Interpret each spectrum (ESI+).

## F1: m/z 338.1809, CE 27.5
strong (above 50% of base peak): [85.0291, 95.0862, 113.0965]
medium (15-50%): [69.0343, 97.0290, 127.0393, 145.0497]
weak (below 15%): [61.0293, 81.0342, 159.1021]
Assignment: C14H28NO8+; most likely C14H24O8 as [M+NH4]+. No structure assigned.
Annotated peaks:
  m/z 61.0293 C2H5O2+
  m/z 69.0343 C4H5O+
  m/z 81.0342 C5H5O+
  m/z 85.0291 C4H5O2+
  m/z 95.0862 C7H11+
  m/z 97.0290 C5H5O2+
  m/z 113.0965 C7H13O+
  m/z 127.0393 C6H7O3+
  m/z 145.0497 C6H9O4+ (C8H19NO4 lost)
  m/z 159.1021 C8H15O3+ (C6H13NO5 lost)

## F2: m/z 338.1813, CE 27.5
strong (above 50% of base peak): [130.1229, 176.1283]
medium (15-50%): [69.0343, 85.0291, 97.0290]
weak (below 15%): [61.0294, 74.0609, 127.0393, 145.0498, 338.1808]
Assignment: C14H28NO8+; most likely C14H27NO8 as [M+H]+. No structure assigned.
Annotated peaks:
  m/z 61.0294 C2H5O2+
  m/z 69.0343 C4H5O+
  m/z 74.0609 C3H8NO+
  m/z 85.0291 C4H5O2+
  m/z 97.0290 C5H5O2+
  m/z 127.0393 C6H7O3+
  m/z 130.1229 C7H16NO+
  m/z 145.0498 C6H9O4+ (C8H19NO4 lost)
  m/z 176.1283 C8H18NO3+ (C6H10O5 lost)
  m/z 338.1808 C14H28NO8+ (precursor)

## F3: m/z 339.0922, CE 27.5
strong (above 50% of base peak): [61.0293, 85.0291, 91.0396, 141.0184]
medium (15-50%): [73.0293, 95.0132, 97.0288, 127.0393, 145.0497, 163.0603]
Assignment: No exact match. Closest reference: Melibiose, OCC1OC(OCC2OC(O)C(O)C(O)C2O)C(O)C(O)C1O ([M+H-H2O]+ 325.1129), shifted by +13.9793 (+O -H2). That gives C12H19O11+. Suggests CH2 oxidized to a carbonyl. The scaffold is a hypothesis. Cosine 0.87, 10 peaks.
Annotated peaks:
  m/z 61.0293 C2H5O2+
  m/z 73.0293 C3H5O2+
  m/z 85.0291 C4H5O2+
  m/z 91.0396 C3H7O3+
  m/z 95.0132 C5H3O2+
  m/z 97.0288 C5H5O2+
  m/z 127.0393 C6H7O3+
  m/z 141.0184 C6H5O4+ (C6H14O7 lost)
  m/z 145.0497 C6H9O4+ (C6H10O7 lost)
  m/z 163.0603 C6H11O5+ (C6H8O6 lost)

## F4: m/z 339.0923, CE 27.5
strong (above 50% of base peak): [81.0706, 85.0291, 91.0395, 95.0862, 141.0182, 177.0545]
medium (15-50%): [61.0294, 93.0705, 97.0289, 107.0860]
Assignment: The ion is C12H19O11+.
Annotated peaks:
  m/z 61.0294 C2H5O2+
  m/z 81.0706 C6H9+
  m/z 85.0291 C4H5O2+
  m/z 91.0395 C3H7O3+
  m/z 93.0705 C7H9+
  m/z 95.0862 C7H11+
  m/z 97.0289 C5H5O2+
  m/z 107.0860 C8H11+
  m/z 141.0182 C6H5O4+ (C6H14O7 lost)
  m/z 177.0545 C10H9O3+ (C2H10O8 lost)

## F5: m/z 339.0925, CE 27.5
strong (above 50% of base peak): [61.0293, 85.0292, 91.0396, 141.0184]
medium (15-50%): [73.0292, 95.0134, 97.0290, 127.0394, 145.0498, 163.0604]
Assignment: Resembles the [M+H-H2O]+ spectrum of Melibiose (OCC1OC(OCC2OC(O)C(O)C(O)C2O)C(O)C(O)C1O, m/z 325.1129); the precursor differs by +O -H2. Ion formula C12H19O11+. Suggests CH2 oxidized to a carbonyl. The scaffold is a hypothesis.
Annotated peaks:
  m/z 61.0293 C2H5O2+
  m/z 73.0292 C3H5O2+
  m/z 85.0292 C4H5O2+
  m/z 91.0396 C3H7O3+
  m/z 95.0134 C5H3O2+
  m/z 97.0290 C5H5O2+
  m/z 127.0394 C6H7O3+
  m/z 141.0184 C6H5O4+ (C6H14O7 lost)
  m/z 145.0498 C6H9O4+ (C6H10O7 lost)
  m/z 163.0604 C6H11O5+ (C6H8O6 lost)

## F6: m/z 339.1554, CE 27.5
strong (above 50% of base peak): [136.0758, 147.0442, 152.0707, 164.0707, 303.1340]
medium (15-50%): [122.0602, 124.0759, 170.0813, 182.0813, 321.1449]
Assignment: The ion is C16H23N2O6+.
Annotated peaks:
  m/z 122.0602 C7H8NO+
  m/z 124.0759 C7H10NO+
  m/z 136.0758 C8H10NO+
  m/z 147.0442 C9H7O2+ (C7H16N2O4 lost)
  m/z 152.0707 C8H10NO2+ (C8H13NO4 lost)
  m/z 164.0707 C9H10NO2+ (C7H13NO4 lost)
  m/z 170.0813 C8H12NO3+ (C8H11NO3 lost)
  m/z 182.0813 C9H12NO3+ (C7H11NO3 lost)
  m/z 303.1340 C16H19N2O4+ (2 H2O lost)
  m/z 321.1449 C16H21N2O5+ (H2O lost)

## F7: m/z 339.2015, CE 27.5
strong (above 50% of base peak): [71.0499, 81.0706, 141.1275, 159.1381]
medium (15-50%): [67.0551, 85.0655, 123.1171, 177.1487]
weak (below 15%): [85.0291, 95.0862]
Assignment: C15H31O8+; most likely C15H30O8 as [M+H]+. No structure assigned. Class: Fatty Acyls.
Annotated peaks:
  m/z 67.0551 C5H7+
  m/z 71.0499 C4H7O+
  m/z 81.0706 C6H9+
  m/z 85.0291 C4H5O2+
  m/z 85.0655 C5H9O+
  m/z 95.0862 C7H11+
  m/z 123.1171 C9H15+
  m/z 141.1275 C9H17O+ (C6H14O7 lost)
  m/z 159.1381 C9H19O2+ (C6H12O6 lost)
  m/z 177.1487 C9H21O3+ (C6H10O5 lost)

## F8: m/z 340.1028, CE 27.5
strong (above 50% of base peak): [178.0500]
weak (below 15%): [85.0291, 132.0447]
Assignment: The ion is C15H18NO8+.
Annotated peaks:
  m/z 85.0291 C4H5O2+
  m/z 132.0447 C8H6NO+
  m/z 178.0500 C9H8NO3+ (C6H10O5 lost)

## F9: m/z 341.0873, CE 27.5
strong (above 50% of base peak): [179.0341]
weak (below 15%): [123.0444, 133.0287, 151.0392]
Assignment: Neutral formula C15H16O9 ([M+H]+); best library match Esculin, SMILES O=c1ccc2cc(OC3OC(CO)C(O)C(O)C3O)c(O)cc2o1. The isomer Cichoriin (O=c1ccc2cc(O)c(OC3OC(CO)C(O)C(O)C3O)cc2o1) fits about as well. Belongs to Coumarins and derivatives.
Annotated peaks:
  m/z 123.0444 C7H7O2+
  m/z 133.0287 C8H5O2+
  m/z 151.0392 C8H7O3+ (C7H10O6 lost)
  m/z 179.0341 C9H7O4+ (C6H10O5 lost)

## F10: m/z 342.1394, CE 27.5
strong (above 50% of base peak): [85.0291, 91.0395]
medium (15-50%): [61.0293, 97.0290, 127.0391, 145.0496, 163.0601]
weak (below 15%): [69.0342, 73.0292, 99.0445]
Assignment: C12H24NO10+; most likely C12H20O10 as [M+NH4]+. No structure assigned.
Annotated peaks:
  m/z 61.0293 C2H5O2+
  m/z 69.0342 C4H5O+
  m/z 73.0292 C3H5O2+
  m/z 85.0291 C4H5O2+
  m/z 91.0395 C3H7O3+
  m/z 97.0290 C5H5O2+
  m/z 99.0445 C5H7O2+
  m/z 127.0391 C6H7O3+
  m/z 145.0496 C6H9O4+ (C6H15NO6 lost)
  m/z 163.0601 C6H11O5+ (C6H13NO5 lost)
Chance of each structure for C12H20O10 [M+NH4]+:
  bis-fructose 2',1:2,1'-dianhydride, OCC1OC2(COC3(CO2)OC(CO)C(O)C3O)C(O)C1O (0.11)
  OCC1OC(O)C(O)C(O)C1OC1OC2COC(C2O)C1O (0.10)
  OCC1OC2OCC3(OCC(O)C(O)C3O)OC2C(O)C1O (0.10)
  OCC1OC2OC3C(OC(CO)C(O)C3O)OC2C(O)C1O (0.10)
  OCC1OC2OCC3(OC(CO)C(O)C3O)OC2C(O)C1O (0.09)
  not listed (0.50)

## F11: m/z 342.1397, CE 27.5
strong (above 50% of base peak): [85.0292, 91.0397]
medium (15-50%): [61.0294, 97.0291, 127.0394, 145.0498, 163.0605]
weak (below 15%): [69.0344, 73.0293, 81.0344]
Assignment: C12H24NO10+; most likely C12H20O10 as [M+NH4]+. No structure assigned.
Annotated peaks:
  m/z 61.0294 C2H5O2+
  m/z 69.0344 C4H5O+
  m/z 73.0293 C3H5O2+
  m/z 81.0344 C5H5O+
  m/z 85.0292 C4H5O2+
  m/z 91.0397 C3H7O3+
  m/z 97.0291 C5H5O2+
  m/z 127.0394 C6H7O3+
  m/z 145.0498 C6H9O4+ (C6H15NO6 lost)
  m/z 163.0605 C6H11O5+ (C6H13NO5 lost)
Chance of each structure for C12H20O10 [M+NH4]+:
  bis-fructose 2',1:2,1'-dianhydride, OCC1OC2(COC3(CO2)OC(CO)C(O)C3O)C(O)C1O (0.11)
  OCC1OC(O)C(O)C(O)C1OC1OC2COC(C2O)C1O (0.10)
  OCC1OC2OCC3(OCC(O)C(O)C3O)OC2C(O)C1O (0.10)
  OCC1OC2OC3C(OC(CO)C(O)C3O)OC2C(O)C1O (0.10)
  OCC1OC2OCC3(OC(CO)C(O)C3O)OC2C(O)C1O (0.09)
  not listed (0.50)

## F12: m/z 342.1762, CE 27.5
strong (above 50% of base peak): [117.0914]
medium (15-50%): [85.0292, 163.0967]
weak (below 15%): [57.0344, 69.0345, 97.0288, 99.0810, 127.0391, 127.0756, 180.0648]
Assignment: C13H28NO9+; most likely C13H24O9 as [M+NH4]+. No structure assigned. Class: Fatty Acyls.
Annotated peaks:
  m/z 57.0344 C3H5O+
  m/z 69.0345 C4H5O+
  m/z 85.0292 C4H5O2+
  m/z 97.0288 C5H5O2+
  m/z 99.0810 C6H11O+
  m/z 117.0914 C6H13O2+
  m/z 127.0391 C6H7O3+
  m/z 127.0756 C7H11O2+
  m/z 163.0967 C7H15O4+ (C6H13NO5 lost)

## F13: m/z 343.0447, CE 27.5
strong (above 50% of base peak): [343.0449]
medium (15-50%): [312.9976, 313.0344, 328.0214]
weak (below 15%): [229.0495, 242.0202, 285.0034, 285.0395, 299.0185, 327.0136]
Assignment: The ion is C17H11O8+.
Annotated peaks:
  m/z 229.0495 C13H9O4+ (C4H2O4 lost)
  m/z 285.0395 C15H9O6+ (C2H2O2 lost)
  m/z 313.0344 C16H9O7+ (CH2O lost)
  m/z 343.0449 C17H11O8+ (precursor)

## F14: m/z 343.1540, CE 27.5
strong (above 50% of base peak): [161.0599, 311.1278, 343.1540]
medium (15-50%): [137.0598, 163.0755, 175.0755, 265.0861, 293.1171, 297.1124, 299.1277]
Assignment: The ion is C20H23O5+.
Annotated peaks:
  m/z 137.0598 C8H9O2+
  m/z 161.0599 C10H9O2+ (C10H14O3 lost)
  m/z 163.0755 C10H11O2+ (C10H12O3 lost)
  m/z 175.0755 C11H11O2+ (C9H12O3 lost)
  m/z 265.0861 C17H13O3+ (C3H10O2 lost)
  m/z 293.1171 C19H17O3+ (CH6O2 lost)
  m/z 297.1124 C18H17O4+ (C2H6O lost)
  m/z 299.1277 C18H19O4+ (C2H4O lost)
  m/z 311.1278 C19H19O4+ (CH4O lost)
  m/z 343.1540 C20H23O5+ (precursor)

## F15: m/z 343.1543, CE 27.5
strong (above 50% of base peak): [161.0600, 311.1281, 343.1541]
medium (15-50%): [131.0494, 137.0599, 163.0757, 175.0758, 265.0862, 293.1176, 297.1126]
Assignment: The ion is C20H23O5+.
Annotated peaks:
  m/z 131.0494 C9H7O+
  m/z 137.0599 C8H9O2+
  m/z 161.0600 C10H9O2+ (C10H14O3 lost)
  m/z 163.0757 C10H11O2+ (C10H12O3 lost)
  m/z 175.0758 C11H11O2+ (C9H12O3 lost)
  m/z 265.0862 C17H13O3+ (C3H10O2 lost)
  m/z 293.1176 C19H17O3+ (CH6O2 lost)
  m/z 297.1126 C18H17O4+ (C2H6O lost)
  m/z 311.1281 C19H19O4+ (CH4O lost)
  m/z 343.1541 C20H23O5+ (precursor)

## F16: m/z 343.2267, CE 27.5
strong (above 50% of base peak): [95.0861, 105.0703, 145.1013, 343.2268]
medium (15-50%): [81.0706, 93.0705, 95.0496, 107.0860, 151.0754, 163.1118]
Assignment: The ion is C22H31O3+.
Annotated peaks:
  m/z 81.0706 C6H9+
  m/z 93.0705 C7H9+
  m/z 95.0496 C6H7O+
  m/z 95.0861 C7H11+
  m/z 105.0703 C8H9+
  m/z 107.0860 C8H11+
  m/z 145.1013 C11H13+ (C11H18O3 lost)
  m/z 151.0754 C9H11O2+ (C13H20O lost)
  m/z 163.1118 C11H15O+ (C11H16O2 lost)
  m/z 343.2268 C22H31O3+ (precursor)

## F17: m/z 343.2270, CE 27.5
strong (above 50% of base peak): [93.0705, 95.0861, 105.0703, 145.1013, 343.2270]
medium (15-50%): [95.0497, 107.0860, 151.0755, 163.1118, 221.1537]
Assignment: The ion is C22H31O3+.
Annotated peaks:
  m/z 93.0705 C7H9+
  m/z 95.0497 C6H7O+
  m/z 95.0861 C7H11+
  m/z 105.0703 C8H9+
  m/z 107.0860 C8H11+
  m/z 145.1013 C11H13+ (C11H18O3 lost)
  m/z 151.0755 C9H11O2+ (C13H20O lost)
  m/z 163.1118 C11H15O+ (C11H16O2 lost)
  m/z 221.1537 C14H21O2+ (C8H10O lost)
  m/z 343.2270 C22H31O3+ (precursor)

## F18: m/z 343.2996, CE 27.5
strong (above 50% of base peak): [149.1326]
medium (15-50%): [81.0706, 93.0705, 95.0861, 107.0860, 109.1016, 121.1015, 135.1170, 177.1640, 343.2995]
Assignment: The ion is C24H39O+. Class: Steroids and steroid derivatives.
Annotated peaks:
  m/z 81.0706 C6H9+
  m/z 93.0705 C7H9+
  m/z 95.0861 C7H11+
  m/z 107.0860 C8H11+
  m/z 109.1016 C8H13+
  m/z 121.1015 C9H13+
  m/z 135.1170 C10H15+
  m/z 149.1326 C11H17+ (C13H22O lost)
  m/z 177.1640 C13H21+ (C11H18O lost)
  m/z 343.2995 C24H39O+ (precursor)

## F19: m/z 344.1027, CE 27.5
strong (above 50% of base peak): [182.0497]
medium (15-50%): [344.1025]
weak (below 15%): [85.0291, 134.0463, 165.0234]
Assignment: C12H18N5O5S+; most likely C12H17N5O5S as [M+H]+. No structure assigned. Class: Purine nucleosides.
Annotated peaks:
  m/z 85.0291 C4H5O2+
  m/z 134.0463 C5H4N5+
  m/z 182.0497 C6H8N5S+ (C6H10O5 lost)
  m/z 344.1025 C12H18N5O5S+ (precursor)
Chance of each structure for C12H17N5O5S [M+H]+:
  CSc1nc(N)c2ncn(C3OC(CO)C(O)C(O)C3O)c2n1 (in silico) (0.09)
  CSc1nc(N)c2ncn(C3OC(C(O)CO)C(O)C3O)c2n1 (in silico) (0.07)
  CSc1nc(N)nc2c1ncn2C1OC(CO)C(O)C(O)C1O (in silico) (0.04)
  not listed (0.80)

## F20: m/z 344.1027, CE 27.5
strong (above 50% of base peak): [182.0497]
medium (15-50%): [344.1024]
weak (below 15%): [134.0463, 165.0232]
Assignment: C12H18N5O5S+; most likely C12H17N5O5S as [M+H]+. No structure assigned. Class: Purine nucleosides.
Annotated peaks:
  m/z 134.0463 C5H4N5+
  m/z 182.0497 C6H8N5S+ (C6H10O5 lost)
  m/z 344.1024 C12H18N5O5S+ (precursor)
Chance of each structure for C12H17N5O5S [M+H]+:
  CSc1nc(N)c2ncn(C3OC(CO)C(O)C(O)C3O)c2n1 (in silico) (0.09)
  CSc1nc(N)c2ncn(C3OC(C(O)CO)C(O)C3O)c2n1 (in silico) (0.07)
  CSc1nc(N)nc2c1ncn2C1OC(CO)C(O)C(O)C1O (in silico) (0.04)
  not listed (0.80)

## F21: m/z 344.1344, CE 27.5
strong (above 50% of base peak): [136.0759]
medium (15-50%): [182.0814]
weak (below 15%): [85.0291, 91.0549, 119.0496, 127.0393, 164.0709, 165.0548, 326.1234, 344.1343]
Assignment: The ion is C15H22NO8+. Class: Carboxylic acids and derivatives.
Annotated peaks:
  m/z 85.0291 C4H5O2+
  m/z 91.0549 C7H7+
  m/z 119.0496 C8H7O+
  m/z 127.0393 C6H7O3+
  m/z 136.0759 C8H10NO+
  m/z 164.0709 C9H10NO2+ (C6H12O6 lost)
  m/z 165.0548 C9H9O3+ (C6H13NO5 lost)
  m/z 182.0814 C9H12NO3+ (C6H10O5 lost)
  m/z 326.1234 C15H20NO7+ (H2O lost)
  m/z 344.1343 C15H22NO8+ (precursor)

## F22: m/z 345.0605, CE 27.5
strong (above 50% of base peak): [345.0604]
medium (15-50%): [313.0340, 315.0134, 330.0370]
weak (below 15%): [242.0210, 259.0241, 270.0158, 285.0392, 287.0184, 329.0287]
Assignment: The ion is C17H13O8+.
Annotated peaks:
  m/z 259.0241 C13H7O6+ (C4H6O2 lost)
  m/z 285.0392 C15H9O6+ (C2H4O2 lost)
  m/z 313.0340 C16H9O7+ (CH4O lost)
  m/z 329.0287 C16H9O8+ (CH4 lost)
  m/z 330.0370 C16H10O8+•
  m/z 345.0604 C17H13O8+ (precursor)

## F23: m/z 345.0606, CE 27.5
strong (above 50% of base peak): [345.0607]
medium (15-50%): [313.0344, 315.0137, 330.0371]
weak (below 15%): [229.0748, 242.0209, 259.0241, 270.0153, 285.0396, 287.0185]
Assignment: The ion is C17H13O8+.
Annotated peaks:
  m/z 259.0241 C13H7O6+ (C4H6O2 lost)
  m/z 285.0396 C15H9O6+ (C2H4O2 lost)
  m/z 313.0344 C16H9O7+ (CH4O lost)
  m/z 330.0371 C16H10O8+•
  m/z 345.0607 C17H13O8+ (precursor)

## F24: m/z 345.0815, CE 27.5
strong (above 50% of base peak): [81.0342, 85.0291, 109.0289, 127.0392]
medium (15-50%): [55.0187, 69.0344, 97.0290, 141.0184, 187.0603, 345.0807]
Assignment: The ion is C14H17O10+.
Annotated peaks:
  m/z 55.0187 C3H3O+
  m/z 69.0344 C4H5O+
  m/z 81.0342 C5H5O+
  m/z 85.0291 C4H5O2+
  m/z 97.0290 C5H5O2+
  m/z 109.0289 C6H5O2+
  m/z 127.0392 C6H7O3+
  m/z 141.0184 C6H5O4+
  m/z 187.0603 C8H11O5+ (C6H6O5 lost)
  m/z 345.0807 C14H17O10+ (precursor)

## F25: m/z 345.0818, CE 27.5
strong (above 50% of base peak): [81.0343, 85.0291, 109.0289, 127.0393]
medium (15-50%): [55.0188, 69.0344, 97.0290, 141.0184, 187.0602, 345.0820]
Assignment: The ion is C14H17O10+.
Annotated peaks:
  m/z 55.0188 C3H3O+
  m/z 69.0344 C4H5O+
  m/z 81.0343 C5H5O+
  m/z 85.0291 C4H5O2+
  m/z 97.0290 C5H5O2+
  m/z 109.0289 C6H5O2+
  m/z 127.0393 C6H7O3+
  m/z 141.0184 C6H5O4+
  m/z 187.0602 C8H11O5+ (C6H6O5 lost)
  m/z 345.0820 C14H17O10+ (precursor)

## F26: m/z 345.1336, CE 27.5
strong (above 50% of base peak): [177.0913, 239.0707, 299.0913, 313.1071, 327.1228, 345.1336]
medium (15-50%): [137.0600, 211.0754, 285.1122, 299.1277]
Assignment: C19H21O6+; most likely C19H20O6 as [M+H]+. No structure assigned. Class: 2-arylbenzofuran flavonoids.
Annotated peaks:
  m/z 137.0600 C8H9O2+
  m/z 177.0913 C11H13O2+ (C8H8O4 lost)
  m/z 211.0754 C14H11O2+ (C5H10O4 lost)
  m/z 239.0707 C15H11O3+ (C4H10O3 lost)
  m/z 285.1122 C17H17O4+ (C2H4O2 lost)
  m/z 299.0913 C17H15O5+ (C2H6O lost)
  m/z 299.1277 C18H19O4+ (CH2O2 lost)
  m/z 313.1071 C18H17O5+ (CH4O lost)
  m/z 327.1228 C19H19O5+ (H2O lost)
  m/z 345.1336 C19H21O6+ (precursor)
Chance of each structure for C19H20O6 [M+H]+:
  COc1cc(-c2oc3c(O)cc(CCCO)c(C)c3c2O)ccc1O (0.08)
  COc1cc(-c2cc3cc(CCCO)cc(OC)c3o2)cc(O)c1O (in silico) (0.05)
  not listed (0.87)

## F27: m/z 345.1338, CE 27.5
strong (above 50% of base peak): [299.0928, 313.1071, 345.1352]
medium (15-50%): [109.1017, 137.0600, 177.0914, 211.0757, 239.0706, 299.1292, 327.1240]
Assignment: C19H21O6+; most likely C19H20O6 as [M+H]+. No structure assigned.
Annotated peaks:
  m/z 109.1017 C8H13+
  m/z 137.0600 C8H9O2+
  m/z 177.0914 C11H13O2+ (C8H8O4 lost)
  m/z 211.0757 C14H11O2+ (C5H10O4 lost)
  m/z 239.0706 C15H11O3+ (C4H10O3 lost)
  m/z 299.0928 C17H15O5+ (C2H6O lost)
  m/z 299.1292 C18H19O4+ (CH2O2 lost)
  m/z 313.1071 C18H17O5+ (CH4O lost)
  m/z 327.1240 C19H19O5+ (H2O lost)
  m/z 345.1352 C19H21O6+ (precursor)
Chance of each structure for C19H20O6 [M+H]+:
  COc1cc(-c2oc3c(O)cc(CCCO)c(C)c3c2O)ccc1O (0.08)
  COc1cc(-c2cc3cc(CCCO)cc(OC)c3o2)cc(O)c1O (in silico) (0.05)
  not listed (0.87)

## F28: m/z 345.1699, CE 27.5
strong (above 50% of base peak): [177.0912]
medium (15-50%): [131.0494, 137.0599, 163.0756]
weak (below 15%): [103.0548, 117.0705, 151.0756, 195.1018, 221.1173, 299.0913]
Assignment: The ion is C20H25O5+.
Annotated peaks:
  m/z 103.0548 C8H7+
  m/z 131.0494 C9H7O+
  m/z 137.0599 C8H9O2+
  m/z 151.0756 C9H11O2+ (C11H14O3 lost)
  m/z 163.0756 C10H11O2+ (C10H14O3 lost)
  m/z 177.0912 C11H13O2+ (C9H12O3 lost)
  m/z 195.1018 C11H15O3+ (C9H10O2 lost)
  m/z 221.1173 C13H17O3+ (C7H8O2 lost)

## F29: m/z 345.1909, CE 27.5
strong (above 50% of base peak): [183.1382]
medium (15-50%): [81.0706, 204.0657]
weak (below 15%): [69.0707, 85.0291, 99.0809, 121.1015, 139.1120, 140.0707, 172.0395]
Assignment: C17H29O7+; most likely C17H28O7 as [M+H]+. No structure assigned.
Annotated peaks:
  m/z 69.0707 C5H9+
  m/z 81.0706 C6H9+
  m/z 85.0291 C4H5O2+
  m/z 99.0809 C6H11O+
  m/z 121.1015 C9H13+
  m/z 139.1120 C9H15O+
  m/z 183.1382 C11H19O2+ (C6H10O5 lost)

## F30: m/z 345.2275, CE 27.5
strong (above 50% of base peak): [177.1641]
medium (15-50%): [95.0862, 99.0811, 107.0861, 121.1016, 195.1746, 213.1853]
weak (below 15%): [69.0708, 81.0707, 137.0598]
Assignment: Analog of Linarionoside B (CC1=C(CCC(C)OC2OC(CO)C(O)C(O)C2O)C(C)(C)CC(O)C1); mass difference -30.0106, -CH2O. Ion C18H33O6+, neutral C18H32O6. Treat the relationship as a lead only.
Annotated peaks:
  m/z 69.0708 C5H9+
  m/z 81.0707 C6H9+
  m/z 95.0862 C7H11+
  m/z 99.0811 C6H11O+
  m/z 107.0861 C8H11+
  m/z 121.1016 C9H13+
  m/z 177.1641 C13H21+ (C5H12O6 lost)
  m/z 195.1746 C13H23O+ (C5H10O5 lost)
  m/z 213.1853 C13H25O2+ (C5H8O4 lost)

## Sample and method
Study organism: Camellia sinensis
Mass spectrometer: Q Exactive
Project: Reference metabolome of Camellia sinensis, several tissues, redundant spectra removed
